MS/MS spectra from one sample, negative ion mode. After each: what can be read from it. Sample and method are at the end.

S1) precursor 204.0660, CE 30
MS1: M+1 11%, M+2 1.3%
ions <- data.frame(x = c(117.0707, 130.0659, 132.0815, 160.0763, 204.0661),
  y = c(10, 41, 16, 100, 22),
  label = c("C9H9-", "C9H8N-", "C9H10N-", "C10H10NO-", "precursor"))
Best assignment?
Likely formula C11H11NO3 ([M-H]-, ion C11H10NO3-). Estimated probability 0.99. Retention time: 4.0 min.
Structure candidates for C11H11NO3 [M-H]-, most likely first: N-Cinnamoylglycine, O=C(O)CNC(=O)C=Cc1ccccc1 0.48 | something else 0.52

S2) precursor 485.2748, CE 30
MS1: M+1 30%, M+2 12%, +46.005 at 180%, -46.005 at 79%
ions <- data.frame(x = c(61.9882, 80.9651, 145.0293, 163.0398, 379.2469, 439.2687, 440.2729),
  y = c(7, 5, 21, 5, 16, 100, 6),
  label = c(NA, NA, "C9H5O2-", "C9H7O3-", NA, "C24H39O7-", NA))
Identity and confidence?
Ion formula C25H41O9-; adduct and structure open. Estimated probability 0.99. Retention time: 4.0 min.

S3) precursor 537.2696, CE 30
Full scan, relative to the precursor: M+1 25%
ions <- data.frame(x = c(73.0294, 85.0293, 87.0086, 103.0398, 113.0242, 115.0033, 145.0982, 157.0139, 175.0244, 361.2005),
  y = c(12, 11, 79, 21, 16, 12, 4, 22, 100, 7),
  label = c("C3H5O2-", "C4H5O2-", "C3H3O3-", "C4H7O3-", "C5H5O3-", "C4H3O4-", NA, "C6H5O5-", "C6H7O6-", "C21H29O5-"))
Best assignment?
Formula only (level 4): C28H42O10, [M-H]-. Retention time: 4.1 min.

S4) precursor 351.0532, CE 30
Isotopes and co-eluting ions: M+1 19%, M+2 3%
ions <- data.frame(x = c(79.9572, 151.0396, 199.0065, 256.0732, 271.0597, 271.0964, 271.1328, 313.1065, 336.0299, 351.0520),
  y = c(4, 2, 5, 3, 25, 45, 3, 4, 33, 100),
  label = c(NA, "C8H7O3-", "C8H7O4S-", NA, "C15H11O5-", "C16H15O4-", NA, NA, "C15H12O7S-•", "precursor"))
What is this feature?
Likely formula C16H16O7S ([M-H]-, ion C16H15O7S-). Estimated probability 0.90. Retention time: 4.1 min.

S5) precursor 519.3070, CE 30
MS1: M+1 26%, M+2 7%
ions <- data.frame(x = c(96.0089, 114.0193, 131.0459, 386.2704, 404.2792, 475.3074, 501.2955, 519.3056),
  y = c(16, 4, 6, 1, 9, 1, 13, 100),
  label = c("C4H2NO2-", "C4H4NO3-", "C4H7N2O3-", NA, "C24H38NO4-", NA, "C28H41N2O6-", "precursor"))
What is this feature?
Level 3: related to the [M-H]- ion of Asn-UDCA, CC(CCC(=O)NC(CC(N)=O)C(=O)O)C1CCC2C3C(O)CC4CC(O)CCC4(C)C3CCC12C, with +O -H2 (+13.9793 Da). (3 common, 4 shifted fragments) Likely C28H44N2O7, observed as [M-H]-. Treat the relationship as a lead only. Retention time: 4.1 min.

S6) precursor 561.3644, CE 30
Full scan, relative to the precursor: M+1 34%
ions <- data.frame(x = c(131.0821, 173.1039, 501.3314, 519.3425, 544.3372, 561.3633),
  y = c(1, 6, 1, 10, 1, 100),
  label = c("C5H11N2O2-", "C6H13N4O2-", "C29H45N2O5-", "C29H47N2O6-", "C30H46N3O6-", "precursor"))
What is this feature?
Likely formula C30H50N4O6 ([M-H]-, ion C30H49N4O6-). Estimated probability 0.97. Retention time: 3.9 min.
Structure candidates for C30H50N4O6 [M-H]-, most likely first: CC(CCC(=O)NC(CCCNC(=N)N)C(=O)O)C1CCC2C3C(O)CC4CC(=O)CCC4(C)C3CC(O)C12C (in silico) 0.10 | CC(CCC(=O)NC(CCCNC(=N)N)C(=O)O)C1CCC2C3C(=O)C(O)C4CC(O)CCC4(C)C3CCC12C (in silico) 0.04 | something else 0.86

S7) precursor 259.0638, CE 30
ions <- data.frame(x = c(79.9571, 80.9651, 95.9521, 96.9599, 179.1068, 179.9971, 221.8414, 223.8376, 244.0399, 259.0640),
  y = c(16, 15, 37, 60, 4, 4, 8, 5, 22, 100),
  label = c(NA, "HO3S-", NA, "HO4S-", "C11H15O2-", NA, NA, NA, "C10H12O5S-•", "precursor"))
What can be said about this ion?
Likely formula C11H16O5S ([M-H]-, ion C11H15O5S-). Estimated probability 1.00. Retention time: 4.0 min.

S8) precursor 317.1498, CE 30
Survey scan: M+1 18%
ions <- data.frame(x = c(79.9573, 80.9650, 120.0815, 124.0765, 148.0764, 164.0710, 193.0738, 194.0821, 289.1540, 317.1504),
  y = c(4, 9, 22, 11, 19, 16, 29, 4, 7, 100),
  label = c(NA, NA, "C8H10N-", "C7H10NO-", "C9H10NO-", "C9H10NO2-", "C10H11NO3-•", "C10H12NO3-", NA, "precursor"))
Best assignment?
Best ion formula, uncertain: C17H21N2O4-. Estimated probability 0.90. Retention time: 4.0 min.

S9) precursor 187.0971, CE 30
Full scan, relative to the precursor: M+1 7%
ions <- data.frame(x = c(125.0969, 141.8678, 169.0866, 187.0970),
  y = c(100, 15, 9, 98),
  label = c("C8H13O-", NA, "C9H13O3-", "precursor"))
Best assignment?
Likely formula C9H16O4 ([M-H]-, ion C9H15O4-). Estimated probability 0.90. Retention time: 4.0 min.
Structure candidates for C9H16O4 [M-H]-, most likely first: Azelaic acid, O=C(O)CCCCCCCC(=O)O 0.30 | something else 0.70

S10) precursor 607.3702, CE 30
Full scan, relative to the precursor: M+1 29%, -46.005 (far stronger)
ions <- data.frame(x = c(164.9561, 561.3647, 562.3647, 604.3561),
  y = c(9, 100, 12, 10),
  label = c(NA, "C30H49N4O6-", NA, NA))
What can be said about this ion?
Ion formula C31H51N4O8-; adduct and structure open. This ion alone may not settle the call. Estimated probability 0.92. Retention time: 4.0 min.

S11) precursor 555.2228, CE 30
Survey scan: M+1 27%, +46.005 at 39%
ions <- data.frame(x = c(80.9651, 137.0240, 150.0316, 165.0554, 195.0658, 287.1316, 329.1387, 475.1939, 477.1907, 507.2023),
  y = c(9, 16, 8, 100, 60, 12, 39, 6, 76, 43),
  label = c(NA, "C7H5O3-", NA, "C9H9O3-", "C10H11O4-", NA, "C19H21O5-", NA, "C28H29O7-", "C29H31O8-"))
What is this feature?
Likely formula C30H36O10 ([M-H]-, ion C30H35O10-). Estimated probability 0.93. Retention time: 4.0 min.
Structure candidates for C30H36O10 [M-H]-, most likely first: COc1cc(C(O)C(CO)Oc2ccc(CC3COC(c4ccc(O)c(OC)c4)C3CO)cc2OC)ccc1O 0.08 | COc1cc(CC2COC(c3ccc(OC(CO)C(O)c4ccc(O)c(OC)c4)c(OC)c3)C2CO)ccc1O 0.07 | something else 0.85

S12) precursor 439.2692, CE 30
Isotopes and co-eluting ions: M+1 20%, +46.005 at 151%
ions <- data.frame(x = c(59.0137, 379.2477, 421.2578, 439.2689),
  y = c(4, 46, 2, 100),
  label = c("C2H3O2-", "C22H35O5-", "C24H37O6-", "precursor"))
Which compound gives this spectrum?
Ion formula C24H39O7-; adduct and structure open. Estimated probability 0.99. Retention time: 4.1 min.

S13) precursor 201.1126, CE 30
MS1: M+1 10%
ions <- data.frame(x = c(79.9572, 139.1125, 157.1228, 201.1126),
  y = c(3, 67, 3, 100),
  label = c(NA, "C9H15O-", "C9H17O2-", "precursor"))
What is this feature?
Likely formula C10H18O4 ([M-H]-, ion C10H17O4-). Estimated probability 1.00. Retention time: 4.2 min.

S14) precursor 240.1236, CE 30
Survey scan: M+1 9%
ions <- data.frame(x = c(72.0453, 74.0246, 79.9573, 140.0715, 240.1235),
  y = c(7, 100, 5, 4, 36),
  label = c("C3H6NO-", "C2H4NO2-", NA, "C7H10NO2-", "precursor"))
Identity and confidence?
Likely formula C12H19NO4 ([M-H]-, ion C12H18NO4-). Estimated probability 0.98. Retention time: 3.9 min.

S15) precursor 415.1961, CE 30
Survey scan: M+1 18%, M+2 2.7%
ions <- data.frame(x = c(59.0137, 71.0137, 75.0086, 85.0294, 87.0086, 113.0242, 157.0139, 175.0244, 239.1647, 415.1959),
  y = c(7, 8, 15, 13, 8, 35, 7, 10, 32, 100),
  label = c("C2H3O2-", "C3H3O2-", "C2H3O3-", "C4H5O2-", "C3H3O3-", "C5H5O3-", "C6H5O5-", "C6H7O6-", "C14H23O3-", "precursor"))
Which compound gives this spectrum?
Ion formula C20H31O9-; adduct and structure open. Estimated probability 1.00. Retention time: 4.1 min.

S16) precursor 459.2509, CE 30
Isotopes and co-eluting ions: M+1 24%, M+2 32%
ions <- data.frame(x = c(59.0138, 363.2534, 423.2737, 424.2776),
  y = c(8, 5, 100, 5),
  label = c("C2H3O2-", "C22H35O4-", "C24H39O6-", NA))
Annotation?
Likely formula C24H40O6 ([M+Cl]-, ion C24H40ClO6-). Likely class: Steroids and steroid derivatives. Estimated probability 0.94. Retention time: 4.1 min.
Structure candidates for C24H40O6 [M+Cl]-, most likely first: CC(CCC(=O)O)C1CCC2C3C(O)C(O)C4CC(O)CCC4(C)C3CC(O)C12C 0.30 | CC(C(O)CC(=O)O)C1CCC2C3C(O)CC4CC(O)CCC4(C)C3CC(O)C12C 0.16 | 1beta-Hydroxycholic acid, CC(CCC(=O)O)C1CCC2C3C(O)CC4CC(O)CC(O)C4(C)C3CC(O)C12C 0.03 | something else 0.51

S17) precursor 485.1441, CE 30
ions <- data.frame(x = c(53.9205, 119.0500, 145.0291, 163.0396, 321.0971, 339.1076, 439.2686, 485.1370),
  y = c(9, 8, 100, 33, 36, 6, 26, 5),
  label = c(NA, "C8H7O-", "C9H5O2-", "C9H7O3-", "C16H17O7-", "C16H19O8-", NA, NA))
What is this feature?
Ion formula C25H25O10-; adduct and structure open. Estimated probability 0.95. Retention time: 4.1 min.

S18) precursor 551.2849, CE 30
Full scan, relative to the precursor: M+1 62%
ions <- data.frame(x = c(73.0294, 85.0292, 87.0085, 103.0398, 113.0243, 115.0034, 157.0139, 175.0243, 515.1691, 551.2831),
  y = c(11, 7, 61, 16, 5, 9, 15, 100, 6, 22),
  label = c("C3H5O2-", "C4H5O2-", "C3H3O3-", "C4H7O3-", "C5H5O3-", "C4H3O4-", "C6H5O5-", "C6H7O6-", NA, "precursor"))
What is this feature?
Best ion formula, uncertain: C29H43O10-. Estimated probability 0.58. Retention time: 4.2 min.

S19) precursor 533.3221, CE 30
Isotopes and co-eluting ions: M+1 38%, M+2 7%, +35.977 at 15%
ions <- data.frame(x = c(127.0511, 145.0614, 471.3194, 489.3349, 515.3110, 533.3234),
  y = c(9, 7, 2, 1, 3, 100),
  label = c("C5H7N2O2-", "C5H9N2O3-", NA, NA, "C29H43N2O6-", "precursor"))
Annotation?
Likely formula C29H46N2O7 ([M-H]-, ion C29H45N2O7-). Estimated probability 0.97. Retention time: 4.1 min.

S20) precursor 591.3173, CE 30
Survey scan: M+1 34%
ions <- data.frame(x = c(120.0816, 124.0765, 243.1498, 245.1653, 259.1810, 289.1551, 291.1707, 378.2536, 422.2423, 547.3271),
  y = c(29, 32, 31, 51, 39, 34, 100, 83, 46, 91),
  label = c("C8H10N-", "C7H10NO-", "C15H19N2O-", "C15H21N2O-", "C16H23N2O-", "C16H21N2O3-", "C16H23N2O3-", "C24H32N3O-", "C22H34N2O6-•", "C32H43N4O4-"))
Annotation?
Likely formula C33H44N4O6 ([M-H]-, ion C33H43N4O6-). Estimated probability 0.98. Retention time: 4.0 min.
Structure candidates for C33H44N4O6 [M-H]-, most likely first: Urobilinogen, CCC1=C(C)C(Cc2[nH]c(Cc3[nH]c(CC4NC(=O)C(C)=C4CC)c(C)c3CCC(=O)O)c(CCC(=O)O)c2C)NC1=O 0.30 | something else 0.70

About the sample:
Organism: Mus musculus
Acquired on: Thermo Orbitrap Exploris 120
Study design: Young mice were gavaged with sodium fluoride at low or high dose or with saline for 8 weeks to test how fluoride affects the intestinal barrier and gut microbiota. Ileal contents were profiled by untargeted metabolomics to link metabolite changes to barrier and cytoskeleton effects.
Strain: C57BL/6J
Extract: 80% methanol-water
Material: ileal contents
Treatment: sodium fluoride (gavage)
Time: 8 weeks
Dose: 12 mg/kg
Project: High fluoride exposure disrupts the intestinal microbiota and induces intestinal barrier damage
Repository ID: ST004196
